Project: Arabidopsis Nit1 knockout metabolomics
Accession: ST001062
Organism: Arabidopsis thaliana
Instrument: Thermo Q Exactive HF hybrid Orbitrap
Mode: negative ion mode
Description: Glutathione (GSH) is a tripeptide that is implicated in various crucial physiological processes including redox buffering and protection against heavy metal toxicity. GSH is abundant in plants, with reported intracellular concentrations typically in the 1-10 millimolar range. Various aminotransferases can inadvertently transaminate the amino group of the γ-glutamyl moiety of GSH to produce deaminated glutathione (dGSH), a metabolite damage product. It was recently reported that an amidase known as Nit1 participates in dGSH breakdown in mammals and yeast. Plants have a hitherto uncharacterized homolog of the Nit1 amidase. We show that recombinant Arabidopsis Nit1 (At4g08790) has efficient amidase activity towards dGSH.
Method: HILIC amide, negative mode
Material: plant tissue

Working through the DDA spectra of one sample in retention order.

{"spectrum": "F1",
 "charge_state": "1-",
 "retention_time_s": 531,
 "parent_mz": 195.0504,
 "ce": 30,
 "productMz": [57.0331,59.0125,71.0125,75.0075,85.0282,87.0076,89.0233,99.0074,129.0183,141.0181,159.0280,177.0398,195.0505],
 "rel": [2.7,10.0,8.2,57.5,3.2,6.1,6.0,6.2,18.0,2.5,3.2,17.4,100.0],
 "label": ["C3H5O-","C2H3O2-","C3H3O2-","C2H3O3-","C4H5O2-","C3H3O3-","C3H5O3-","C4H3O3- loss of C2H8O4","C5H5O4- loss of CH6O3","","C6H7O5- loss of 2 H2O","C6H9O6- loss of H2O","C6H11O7- precursor"]}
Result: [M-H]- of C6H12O7. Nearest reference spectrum Gluconic acid, O=C(O)C(O)C(O)C(O)C(O)CO; the fit is partial, so an isomer is as likely. Compound class: Organic oxygen compounds / Organooxygen compounds.

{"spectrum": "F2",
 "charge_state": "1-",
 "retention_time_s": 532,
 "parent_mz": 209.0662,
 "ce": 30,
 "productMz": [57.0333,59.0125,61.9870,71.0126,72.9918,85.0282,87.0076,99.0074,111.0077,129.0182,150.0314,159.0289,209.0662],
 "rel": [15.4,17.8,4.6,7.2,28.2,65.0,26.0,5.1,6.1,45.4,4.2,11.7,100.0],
 "label": ["C3H5O-","C2H3O2-","","C3H3O2-","C2HO3-","C4H5O2-","C3H3O3-","C4H3O3-","C5H3O3- loss of C2H10O4","C5H5O4- loss of C2H8O3","","C6H7O5- loss of CH6O2","C7H13O7- precursor"]}
Result: The ion is C7H13O7-.

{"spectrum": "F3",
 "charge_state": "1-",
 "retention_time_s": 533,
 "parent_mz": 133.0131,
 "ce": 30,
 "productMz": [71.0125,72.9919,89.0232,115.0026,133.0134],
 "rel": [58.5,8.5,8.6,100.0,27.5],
 "label": ["C3H3O2- loss of CH2O3","C2HO3- loss of C2H4O2","C3H5O3- loss of CO2","C4H3O4- loss of H2O","C4H5O5- precursor"]}
Result: The ion is C4H5O5-.

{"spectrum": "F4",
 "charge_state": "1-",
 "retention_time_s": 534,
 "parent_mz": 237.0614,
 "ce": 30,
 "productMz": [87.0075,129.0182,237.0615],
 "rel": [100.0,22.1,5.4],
 "label": ["C3H3O3-","C5H5O4-","C8H13O8- precursor"]}
Result: The ion is C8H13O8-. Possibly formed in the source.

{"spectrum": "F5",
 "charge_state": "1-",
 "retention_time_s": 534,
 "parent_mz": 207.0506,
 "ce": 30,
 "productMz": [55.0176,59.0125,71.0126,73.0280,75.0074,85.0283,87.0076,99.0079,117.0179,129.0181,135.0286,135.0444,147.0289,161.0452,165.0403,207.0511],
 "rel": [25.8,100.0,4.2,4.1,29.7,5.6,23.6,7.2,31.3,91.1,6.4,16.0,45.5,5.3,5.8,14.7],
 "label": ["C3H3O-","C2H3O2-","C3H3O2-","C3H5O2-","C2H3O3-","C4H5O2-","C3H3O3-","C4H3O3-","C4H5O4- loss of C3H6O3","C5H5O4- loss of C2H6O3","C4H7O5- loss of C3H4O2","","C5H7O5- loss of C2H4O2","","","C7H11O7- precursor"]}
Result: The ion is C7H11O7-.

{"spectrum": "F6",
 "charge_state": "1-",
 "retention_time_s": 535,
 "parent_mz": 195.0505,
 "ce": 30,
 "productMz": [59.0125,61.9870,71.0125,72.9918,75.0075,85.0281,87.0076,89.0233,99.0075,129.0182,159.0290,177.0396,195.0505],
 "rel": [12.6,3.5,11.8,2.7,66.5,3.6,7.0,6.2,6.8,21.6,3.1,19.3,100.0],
 "label": ["C2H3O2-","","C3H3O2-","C2HO3-","C2H3O3-","C4H5O2-","C3H3O3-","C3H5O3-","C4H3O3- loss of C2H8O4","C5H5O4- loss of CH6O3","C6H7O5- loss of 2 H2O","C6H9O6- loss of H2O","C6H11O7- precursor"]}
Result: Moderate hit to Gluconic acid, O=C(O)C(O)C(O)C(O)C(O)CO; C6H12O7 as [M-H]-. The formula is firmer than the structure.

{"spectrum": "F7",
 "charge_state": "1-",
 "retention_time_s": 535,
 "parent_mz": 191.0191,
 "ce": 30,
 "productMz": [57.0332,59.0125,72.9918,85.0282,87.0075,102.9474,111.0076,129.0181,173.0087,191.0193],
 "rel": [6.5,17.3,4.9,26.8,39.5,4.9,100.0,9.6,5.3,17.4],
 "label": ["C3H5O-","C2H3O2-","C2HO3-","C4H5O2-","C3H3O3-","","C5H3O3- loss of CH4O4","C5H5O4- loss of CH2O3","C6H5O6- loss of H2O","C6H7O7- precursor"]}
Result: Ion C6H7O7-, likely [M-H]- of C6H8O7; structure open.
Structure candidates for C6H8O7 [M-H]-, most likely first: Citric acid, O=C(O)CC(O)(CC(=O)O)C(=O)O, p=44%; Isocitric acid, O=C(O)CC(C(=O)O)C(O)C(=O)O, p=8%; 2,3,4,5-tetrahydroxy-6-oxohex-2-enoic acid, O=CC(O)C(O)C(O)=C(O)C(=O)O, p=7%; not listed, p=41%

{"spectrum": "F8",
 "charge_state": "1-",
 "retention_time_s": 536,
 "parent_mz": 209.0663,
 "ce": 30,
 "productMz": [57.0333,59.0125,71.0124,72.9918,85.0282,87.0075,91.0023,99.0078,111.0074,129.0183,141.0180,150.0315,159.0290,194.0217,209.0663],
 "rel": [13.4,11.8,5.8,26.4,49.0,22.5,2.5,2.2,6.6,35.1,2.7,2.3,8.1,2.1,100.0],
 "label": ["C3H5O-","C2H3O2-","C3H3O2-","C2HO3-","C4H5O2-","C3H3O3-","C2H3O4-","C4H3O3-","C5H3O3- loss of C2H10O4","C5H5O4- loss of C2H8O3","C6H5O4- loss of CH8O3","","C6H7O5- loss of CH6O2","","C7H13O7- precursor"]}
Result: The ion is C7H13O7-.

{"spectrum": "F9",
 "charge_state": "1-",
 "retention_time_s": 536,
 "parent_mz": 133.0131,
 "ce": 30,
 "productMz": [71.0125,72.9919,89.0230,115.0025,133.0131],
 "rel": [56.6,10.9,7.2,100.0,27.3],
 "label": ["C3H3O2- loss of CH2O3","C2HO3- loss of C2H4O2","C3H5O3- loss of CO2","C4H3O4- loss of H2O","C4H5O5- precursor"]}
Result: The ion is C4H5O5-.

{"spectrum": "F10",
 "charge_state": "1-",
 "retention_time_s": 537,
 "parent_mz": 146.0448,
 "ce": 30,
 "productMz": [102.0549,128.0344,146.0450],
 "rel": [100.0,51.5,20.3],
 "label": ["C4H8NO2- loss of CO2","C5H6NO3- loss of H2O","C5H8NO4- precursor"]}
Result: Ion C5H8NO4-, likely [M-H]- of C5H9NO4; structure open.
Structure candidates for C5H9NO4 [M-H]-, most likely first: glutamic acid, NC(CCC(=O)O)C(=O)O, p=14%; threo-beta-Methylaspartic acid, CC(C(=O)O)C(N)C(=O)O, p=3%; not listed, p=83%

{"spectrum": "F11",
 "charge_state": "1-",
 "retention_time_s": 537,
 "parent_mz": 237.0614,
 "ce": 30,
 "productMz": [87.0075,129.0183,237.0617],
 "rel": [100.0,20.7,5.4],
 "label": ["C3H3O3-","C5H5O4-","C8H13O8- precursor"]}
Result: The ion is C8H13O8-. Possibly formed in the source.

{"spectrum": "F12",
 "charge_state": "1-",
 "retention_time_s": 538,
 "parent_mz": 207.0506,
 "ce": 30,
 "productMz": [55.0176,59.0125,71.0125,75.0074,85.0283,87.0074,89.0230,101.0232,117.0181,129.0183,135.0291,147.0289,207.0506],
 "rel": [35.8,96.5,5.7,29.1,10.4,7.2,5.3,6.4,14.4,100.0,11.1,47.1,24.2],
 "label": ["","C2H3O2-","C3H3O2-","C2H3O3-","C4H5O2-","","C3H5O3-","C4H5O3-","","C5H5O4- loss of C2H6O3","","C5H7O5- loss of C2H4O2","C7H11O7- precursor"]}
Result: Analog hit: Ribono-1,4-lactone | O=C1OC(CO)C(O)C1O | [M+HCOO]- | delta +14.0157 | +CH2. Likely C6H10O5, observed as [M+HCOO]-. The formula is firmer than the structure.

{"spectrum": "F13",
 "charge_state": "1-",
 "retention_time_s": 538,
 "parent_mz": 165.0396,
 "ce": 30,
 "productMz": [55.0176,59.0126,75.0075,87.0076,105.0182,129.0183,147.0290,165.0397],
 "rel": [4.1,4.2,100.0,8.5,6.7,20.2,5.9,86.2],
 "label": ["C3H3O-","C2H3O2-","C2H3O3- loss of C3H6O3","C3H3O3- loss of C2H6O3","C3H5O4- loss of C2H4O2","C5H5O4- loss of 2 H2O","C5H7O5- loss of H2O","C5H9O6- precursor"]}
Result: The ion is C5H9O6-. Class: Organooxygen compounds.

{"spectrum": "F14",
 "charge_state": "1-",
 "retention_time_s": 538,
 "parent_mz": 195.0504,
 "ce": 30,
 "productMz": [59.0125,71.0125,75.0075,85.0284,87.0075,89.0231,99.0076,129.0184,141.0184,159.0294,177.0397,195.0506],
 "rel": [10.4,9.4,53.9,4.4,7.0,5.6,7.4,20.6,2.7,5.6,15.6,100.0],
 "label": ["C2H3O2-","C3H3O2-","C2H3O3-","C4H5O2-","C3H3O3-","C3H5O3-","C4H3O3- loss of C2H8O4","C5H5O4- loss of CH6O3","","C6H7O5- loss of 2 H2O","C6H9O6- loss of H2O","C6H11O7- precursor"]}
Result: Level 3: C6H12O7 | [M-H]- | Gluconic acid or isomer | O=C(O)C(O)C(O)C(O)C(O)CO Stereochemistry is not determined. Compound class: Organooxygen compounds.

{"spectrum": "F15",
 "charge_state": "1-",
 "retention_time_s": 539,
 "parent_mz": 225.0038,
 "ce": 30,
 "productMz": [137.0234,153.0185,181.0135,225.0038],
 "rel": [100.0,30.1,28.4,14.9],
 "label": ["C7H5O3- loss of C2O4","C7H5O4- loss of C2O3","C8H5O5- loss of CO2","C9H5O7- precursor"]}
Result: Ion C9H5O7-, likely [M-H]- of C9H6O7; structure open.
Structure candidates for C9H6O7 [M-H]-, most likely first: O=C(O)c1cc(O)c(O)c(=O)cc1C(=O)O (in silico), p=9%; 2,4-dihydroxy-5-oxalobenzoic acid, O=C(O)C(=O)c1cc(C(=O)O)c(O)cc1O, p=5%; 5-hydroxybenzene-1,2,3-tricarboxylic acid, O=C(O)c1cc(O)cc(C(=O)O)c1C(=O)O, p=3%; not listed, p=83%

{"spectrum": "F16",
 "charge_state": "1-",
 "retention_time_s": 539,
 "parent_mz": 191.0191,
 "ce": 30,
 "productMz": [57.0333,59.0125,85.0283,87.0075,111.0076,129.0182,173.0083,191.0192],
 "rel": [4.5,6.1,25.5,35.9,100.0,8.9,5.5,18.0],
 "label": ["C3H5O-","","C4H5O2-","C3H3O3-","C5H3O3- loss of CH4O4","C5H5O4- loss of CH2O3","C6H5O6- loss of H2O","C6H7O7- precursor"]}
Result: Neutral formula C6H8O7 ([M-H]-); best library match Citric acid, SMILES O=C(O)CC(O)(CC(=O)O)C(=O)O.

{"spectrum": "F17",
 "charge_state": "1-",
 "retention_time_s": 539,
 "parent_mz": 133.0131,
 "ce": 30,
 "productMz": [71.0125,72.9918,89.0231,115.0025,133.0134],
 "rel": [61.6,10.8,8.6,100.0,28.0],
 "label": ["C3H3O2- loss of CH2O3","C2HO3- loss of C2H4O2","C3H5O3- loss of CO2","C4H3O4- loss of H2O","C4H5O5- precursor"]}
Result: The ion is C4H5O5-.

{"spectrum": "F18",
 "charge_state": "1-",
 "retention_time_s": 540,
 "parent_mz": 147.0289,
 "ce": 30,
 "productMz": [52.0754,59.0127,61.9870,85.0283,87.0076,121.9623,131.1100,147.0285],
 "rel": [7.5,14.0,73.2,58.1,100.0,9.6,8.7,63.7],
 "label": ["","C2H3O2- loss of C3H4O3","","C4H5O2- loss of CH2O3","C3H3O3- loss of C2H4O2","","","C5H7O5- precursor"]}
Result: The ion is C5H7O5-.

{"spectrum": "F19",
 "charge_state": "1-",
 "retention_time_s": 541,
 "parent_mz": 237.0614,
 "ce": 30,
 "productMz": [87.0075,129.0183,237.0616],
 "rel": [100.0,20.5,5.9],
 "label": ["C3H3O3-","C5H5O4-","C8H13O8- precursor"]}
Result: The ion is C8H13O8-. Possibly formed in the source.

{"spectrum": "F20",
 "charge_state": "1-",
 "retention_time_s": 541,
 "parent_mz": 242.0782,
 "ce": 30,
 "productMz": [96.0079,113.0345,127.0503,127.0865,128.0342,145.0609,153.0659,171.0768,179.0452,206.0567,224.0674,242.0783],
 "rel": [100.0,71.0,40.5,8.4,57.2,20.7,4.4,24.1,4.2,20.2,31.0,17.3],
 "label": ["C4H2NO2-","C4H5N2O2-","C5H7N2O2-","C6H11N2O-","C5H6NO3-","C5H9N2O3- loss of C4H3NO2","C7H9N2O2- loss of C2H3NO3","C7H11N2O3- loss of C2HNO2","C8H7N2O3- loss of CH5NO2","","","C9H12N3O5- precursor"]}
Result: The ion is C9H12N3O5-. Class: Carboxylic acids and derivatives.
